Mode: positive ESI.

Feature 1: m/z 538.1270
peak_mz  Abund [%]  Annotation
153.0659  3
155.0813  10  C7H11N2O2+
185.0379  10
199.0713  11  C8H11N2O4+
215.0485  3
231.0434  100
251.0146  3
306.0587  3
334.0543  3
409.0841  4
Interpretation: Likely formula C18H27N5O10S2 ([M+H]+, ion C18H28N5O10S2+). Likely class: Carboxylic acids and derivatives. Observed at 24 s.

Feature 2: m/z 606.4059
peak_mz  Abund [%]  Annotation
59.0496  8  C3H7O+
87.0443  6  C4H7O2+
89.0597  100  C4H9O2+
101.0592  5  C5H9O2+
103.0754  4  C5H11O2+
133.0860  67  C6H13O3+
136.0616  4
147.1014  6  C7H15O3+
177.1127  13  C8H17O4+
390.3249  4
Interpretation: Likely formula C27H56O13 ([M+NH4]+, ion C27H60NO13+). Likely class: Organooxygen compounds. Observed at 209 s.

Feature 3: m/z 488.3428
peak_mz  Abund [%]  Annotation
59.0496  35  C3H7O+
89.0597  100  C4H9O2+
101.0599  6  C5H9O2+
103.0755  28  C5H11O2+
133.0858  33  C6H13O3+
147.1015  28  C7H15O3+
399.0008  5
417.7120  6
Interpretation: Likely formula C22H46O10 ([M+NH4]+, ion C22H50NO10+). Likely class: Organooxygen compounds. Observed at 210 s.
Ranked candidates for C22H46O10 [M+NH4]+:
  0.28 CCCOCCOCCOCCOCCOCCOCCOCCOCCOCCOC
  0.11 COCCOCCOCCOCCOCCOCCOCCOCCOCCOC(C)C
  0.61 other

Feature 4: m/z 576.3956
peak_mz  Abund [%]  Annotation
59.0496  24  C3H7O+
87.0439  7  C4H7O2+
89.0597  100  C4H9O2+
101.0597  10  C5H9O2+
103.0752  23  C5H11O2+
129.1014  7
133.0857  51  C6H13O3+
147.1010  14  C7H15O3+
177.1122  10  C8H17O4+
191.1273  7  C9H19O4+
Interpretation: Likely formula C26H54O12 ([M+NH4]+, ion C26H58NO12+). Likely class: Organooxygen compounds. Observed at 219 s.
Ranked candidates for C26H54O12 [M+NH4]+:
  0.21 COCCOCCOCCOCCOCCOCCOCCOCCOCCOCCOCCOC(C)C
  0.09 CCCOCCOCCOCCOCCOCCOCCOCCOCCOCCOCCOCCOC
  0.04 CCCOCCOCCOCCOCC(COCCOCCOCCOC)OCCOCCOCCOC
  0.66 other

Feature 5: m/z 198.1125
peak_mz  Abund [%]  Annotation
72.0811  14  C4H10N+
74.0967  38  C4H12N+
83.0491  44  C5H7O+
91.0541  42  C7H7+
99.0806  36  C6H11O+
114.0550  24  C5H8NO2+
115.9640  32
145.0859  31  C7H13O3+
170.1174  100  C9H16NO2+
198.1125  73  precursor
Interpretation: The ion is C10H16NO3+. Observed at 219 s.

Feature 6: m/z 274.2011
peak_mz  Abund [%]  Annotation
57.0705  8  C4H9+
84.0444  24  C4H6NO+
84.9599  6
102.0550  100  C4H8NO2+
109.0236  7
147.1775  6
162.0760  98  C6H12NO4+
186.9227  6
232.9279  11
274.2014  30  precursor
Interpretation: Likely formula C14H27NO4 ([M+H]+, ion C14H28NO4+). Observed at 248 s.
Ranked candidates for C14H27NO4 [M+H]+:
  0.07 CCCCCC(CC)NC(CCCC(=O)O)C(=O)O
  0.07 3-[2-carboxyethyl(octan-3-yl)amino]propanoic acid, CCCCCC(CC)N(CCC(=O)O)CCC(=O)O
  0.86 other

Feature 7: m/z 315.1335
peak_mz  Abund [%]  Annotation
210.0919  10  C14H12NO+
213.1014  12  C13H13N2O+
227.1180  38  C14H15N2O+
240.0897  15  C14H12N2O2+•
241.0972  71  C14H13N2O2+
255.1126  100  C15H15N2O2+
269.1276  25  C16H17N2O2+
283.1073  100  C16H15N2O3+
284.1107  5
315.1335  11  precursor
Interpretation: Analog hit: Eslicarbazepine acetate | CC(=O)OC1Cc2ccccc2N(C(N)=O)c2ccccc21 | [M+H]+ | delta +18.0106 | +H2O. That gives C17H19N2O4+. Treat the relationship as a lead only. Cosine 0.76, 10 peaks. Observed at 249 s.

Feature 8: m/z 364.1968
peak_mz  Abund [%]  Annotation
79.0544  57  C6H7+
81.0700  2
91.0543  3
107.0855  100  C8H11+
108.0889  3
111.0443  3
125.0592  4  C7H9O2+
227.1298  3
285.8434  2
287.1489  9  C14H23O6+
Interpretation: Likely formula C16H26O8 ([M+NH4]+, ion C16H30NO8+). Likely class: Carboxylic acids and derivatives. Observed at 270 s.
Ranked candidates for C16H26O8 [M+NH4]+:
  0.20 3,6,8-triacetyloxyoctyl acetate, CC(=O)OCCC(CCC(CCOC(C)=O)OC(C)=O)OC(C)=O
  0.08 [6-acetyloxy-2,5-bis(acetyloxymethyl)hexyl] acetate, CC(=O)OCC(CCC(COC(C)=O)COC(C)=O)COC(C)=O
  0.04 2,7,8-triacetyloxyoctyl acetate, CC(=O)OCC(CCCCC(COC(C)=O)OC(C)=O)OC(C)=O
  0.04 (3,5,6-triacetyloxy-2-methylheptyl) acetate, CC(=O)OCC(C)C(CC(OC(C)=O)C(C)OC(C)=O)OC(C)=O
  0.64 other

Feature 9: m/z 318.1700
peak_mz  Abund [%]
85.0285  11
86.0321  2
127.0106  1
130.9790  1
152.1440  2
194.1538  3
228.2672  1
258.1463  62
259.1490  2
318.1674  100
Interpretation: No annotation. Observed at 280 s.

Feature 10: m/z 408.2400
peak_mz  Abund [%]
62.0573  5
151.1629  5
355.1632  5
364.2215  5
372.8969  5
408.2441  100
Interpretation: Unassigned. Observed at 293 s.

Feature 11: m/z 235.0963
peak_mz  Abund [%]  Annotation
71.0495  20  C4H7O+
84.9598  7
103.0040  4
105.0335  100  C7H5O+
106.0363  5
193.0860  8  C11H13O3+
193.9302  17
194.0496  4
211.9420  4
235.0959  8  precursor
Interpretation: The ion is C13H15O4+. Likely class: Benzene and substituted derivatives. Observed at 301 s.

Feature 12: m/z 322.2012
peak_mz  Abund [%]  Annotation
97.0650  9  C6H9O+
108.0805  7  C7H10N+
119.0855  8  C9H11+
139.0755  55  C8H11O2+
161.1321  8  C12H17+
178.1594  40  C12H20N+
202.1589  8  C14H20N+
220.1699  100  C14H22NO+
262.1803  37  C16H24NO2+
322.2022  12  precursor
Interpretation: Tentative composition C18H28NO4+. Observed at 302 s.

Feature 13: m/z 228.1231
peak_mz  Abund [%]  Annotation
55.0184  36  C3H3O+
67.0547  16  C5H7+
73.0287  9  C3H5O2+
84.0445  45  C4H6NO+
100.0394  19  C4H6NO2+
102.0551  24  C4H8NO2+
109.1012  38  C8H13+
126.0550  9  C6H8NO2+
154.0502  15  C7H8NO3+
158.1177  100  C8H16NO2+
Interpretation: The ion is C11H18NO4+. Likely class: Carboxylic acids and derivatives. Observed at 320 s.

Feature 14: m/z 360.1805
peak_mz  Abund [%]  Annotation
105.0338  15  C7H5O+
115.0754  26  C6H11O2+
149.0600  100  C9H9O2+
150.0634  24
299.8158  11
Interpretation: Likely formula C20H22O5 ([M+NH4]+, ion C20H26NO5+). Observed at 347 s.

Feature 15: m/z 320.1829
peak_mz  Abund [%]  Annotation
50.9035  1
63.0236  1  C5H3+
182.1183  2  C10H16NO2+
204.0996  3  C10H15NNaO2+
215.9281  2
260.1627  11  C14H23NNaO2+
313.8047  1
320.1833  100  precursor
Interpretation: The ion is C16H27NNaO4+. Observed at 352 s.

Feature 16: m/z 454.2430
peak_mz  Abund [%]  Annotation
91.0543  37  C7H7+
93.0700  100  C7H9+
105.0696  6  C8H9+
117.0699  59  C9H9+
119.0853  7  C9H11+
129.0699  28  C10H9+
141.0700  40  C11H9+
155.0856  23  C12H11+
169.1016  26  C13H13+
197.1330  91  C15H17+
Interpretation: Likely formula C23H32O8 ([M+NH4]+, ion C23H36NO8+). Observed at 356 s.

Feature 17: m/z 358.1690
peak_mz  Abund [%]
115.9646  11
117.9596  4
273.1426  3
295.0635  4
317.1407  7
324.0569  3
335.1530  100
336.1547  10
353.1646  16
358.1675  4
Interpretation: Unassigned. Observed at 357 s.

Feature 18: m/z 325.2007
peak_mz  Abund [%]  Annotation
57.0704  10  C4H9+
111.0441  5  C6H7O2+
153.0546  8  C8H9O3+
181.0500  5  C9H9O4+
191.1069  6  C12H15O2+
209.1173  100  C12H17O3+
237.1122  95  C13H17O4+
238.1159  6
269.1380  19  C14H21O5+
293.1755  8  C17H25O4+
Interpretation: Tentative composition C18H29O5+. Observed at 361 s.

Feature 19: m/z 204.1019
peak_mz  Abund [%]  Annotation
55.0547  23  C4H7+
83.0493  100  C5H7O+
84.0526  3
105.0335  46  C7H5O+
113.9638  13
122.0599  7  C7H8NO+
131.9744  4
148.0758  10  C9H10NO+
161.0964  3
204.1018  13  precursor
Interpretation: The ion is C12H14NO2+. Likely class: Benzene and substituted derivatives. Observed at 364 s.

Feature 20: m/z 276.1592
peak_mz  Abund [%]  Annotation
93.0701  5  C7H9+
131.0856  9  C10H11+
145.1013  7  C11H13+
201.1638  12  C15H21+
202.1234  5  C13H16NO+
208.8823  4
220.0973  3  C12H14NO3+
243.1748  5
252.8739  5
276.1594  100  precursor
Interpretation: The ion is C16H22NO3+. Observed at 365 s.

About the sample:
Species: Mus musculus
Mass spectrometer: Q Exactive
Preparation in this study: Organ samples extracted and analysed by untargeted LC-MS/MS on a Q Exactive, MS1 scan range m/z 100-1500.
Sex: female
Material: blood
Data set: ABX 3D Mouse Plates 22-28
MassIVE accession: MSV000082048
